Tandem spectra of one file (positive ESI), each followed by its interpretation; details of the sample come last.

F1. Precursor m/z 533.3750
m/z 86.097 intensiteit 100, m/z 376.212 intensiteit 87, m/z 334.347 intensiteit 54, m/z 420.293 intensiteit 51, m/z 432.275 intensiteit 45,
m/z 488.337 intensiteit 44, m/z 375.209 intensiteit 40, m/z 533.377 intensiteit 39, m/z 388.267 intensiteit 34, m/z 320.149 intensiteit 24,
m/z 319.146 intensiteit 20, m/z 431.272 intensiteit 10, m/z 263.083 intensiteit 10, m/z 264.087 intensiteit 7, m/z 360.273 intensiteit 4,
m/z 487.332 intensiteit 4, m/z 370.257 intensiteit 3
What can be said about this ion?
Not annotated. Retention time: 7.4 min.

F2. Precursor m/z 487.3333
m/z 375.209 intensiteit 100 C22H32O3P+ (loss of C8H16), m/z 319.146 intensiteit 40 C18H24O3P+ (loss of C12H24), m/z 431.271 intensiteit 36 C26H40O3P+ (loss of C4H8), m/z 263.083 intensiteit 26 C14H16O3P+, m/z 487.334 intensiteit 9 precursor
What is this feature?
C30H48O3P+; most likely C30H47O3P as [M+H]+. No structure assigned. (p = 0.98). Retention time: 7.5 min.
Chance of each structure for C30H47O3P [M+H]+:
0.08 CCP(=O)(Oc1ccc(C(C)(C)C)cc1C(C)(C)C)Oc1ccc(C(C)(C)C)cc1C(C)(C)C (in silico)
0.06 bis(2,4-ditert-butyl-6-methylphenyl) hydrogen phosphite, Cc1cc(C(C)(C)C)cc(C(C)(C)C)c1OP(O)Oc1c(C)cc(C(C)(C)C)cc1C(C)(C)C
0.04 bis(2,4-ditert-butylphenyl) ethyl phosphite, CCOP(Oc1ccc(C(C)(C)C)cc1C(C)(C)C)Oc1ccc(C(C)(C)C)cc1C(C)(C)C
0.04 bis(2,6-ditert-butyl-4-methylphenyl) hydrogen phosphite, Cc1cc(C(C)(C)C)c(OP(O)Oc2c(C(C)(C)C)cc(C)cc2C(C)(C)C)c(C(C)(C)C)c1
0.78 something else

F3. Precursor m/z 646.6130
m/z 264.268 intensiteit 100 C18H34N+, m/z 262.253 intensiteit 47 C18H32N+, m/z 282.279 intensiteit 11 C18H36NO+, m/z 628.604 intensiteit 10 C42H78NO2+ (loss of H2O), m/z 252.269 intensiteit 8 C17H34N+,
m/z 280.263 intensiteit 6 C18H34NO+, m/z 82.065 intensiteit 5 C5H8N+, m/z 250.253 intensiteit 3
What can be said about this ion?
Fragments are those of a ceramide. Mass fits Cer 42:3;O2, C42H79NO3, as [M+H]+. Retention time: 7.9 min.

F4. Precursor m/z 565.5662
m/z 282.279 intensiteit 100 C18H36NO+, m/z 310.310 intensiteit 100 C20H40NO+, m/z 309.326 intensiteit 34 C20H41N2+, m/z 281.295 intensiteit 34 C18H37N2+, m/z 299.306 intensiteit 26 C18H39N2O+,
m/z 327.337 intensiteit 23 C20H43N2O+, m/z 565.567 intensiteit 21 precursor
What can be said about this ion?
The ion is C36H73N2O2+. (p = 1.00). Retention time: 8.1 min.

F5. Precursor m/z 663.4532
m/z 495.266 intensiteit 100 C30H40O4P+ (loss of C12H24), m/z 551.328 intensiteit 70 C34H48O4P+ (loss of C8H16), m/z 439.204 intensiteit 53 C26H32O4P+, m/z 607.391 intensiteit 45 C38H56O4P+ (loss of C4H8), m/z 383.141 intensiteit 40 C22H24O4P+,
m/z 327.078 intensiteit 23, m/z 663.455 intensiteit 13 precursor
Which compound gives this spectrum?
Tris(2,4-di-tert-butylphenyl)phosphate, C42H63O4P, [M+H]+, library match (level 2). SMILES c1cc(OP(=O)(Oc2ccc(C(C)(C)C)cc2C(C)(C)C)Oc2ccc(C(C)(C)C)cc2C(C)(C)C)c(C(C)(C)C)cc1C(C)(C)C. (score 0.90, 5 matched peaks). Retention time: 8.6 min.

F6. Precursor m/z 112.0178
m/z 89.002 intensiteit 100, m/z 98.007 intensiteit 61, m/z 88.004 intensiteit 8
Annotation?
No annotation. Retention time: 9.3 min.

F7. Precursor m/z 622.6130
m/z 264.268 intensiteit 100 C18H34N+, m/z 236.237 intensiteit 12 C16H30N+, m/z 282.279 intensiteit 11 C18H36NO+, m/z 252.268 intensiteit 9 C17H34N+, m/z 604.603 intensiteit 7 C40H78NO2+ (loss of H2O)
What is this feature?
Cer 18:1;O2/22:0, C40H79NO3, [M+H]+; ceramide by its class-specific fragments. Retention time: 9.4 min.

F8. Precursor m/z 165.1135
m/z 148.087 intensiteit 100 C8H10N3+ (loss of NH3), m/z 107.060 intensiteit 88 C6H7N2+ (loss of C2H6N2), m/z 165.114 intensiteit 67 precursor, m/z 124.087 intensiteit 45 C6H10N3+ (loss of C2H3N), m/z 83.061 intensiteit 29 C4H7N2+ (loss of C4H6N2)
Which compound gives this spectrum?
The ion is C8H13N4+. (p = 1.00). Retention time: 9.7 min.

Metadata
Species: Homo sapiens
Acquired on: Q Exactive
Study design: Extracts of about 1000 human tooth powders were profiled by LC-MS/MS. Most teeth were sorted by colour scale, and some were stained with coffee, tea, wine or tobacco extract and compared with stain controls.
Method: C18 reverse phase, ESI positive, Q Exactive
Clinical group: no disease reported
Extract: methanol-water (1:1)
Material: tooth powder
Study: phase2 1000 teeth
Repository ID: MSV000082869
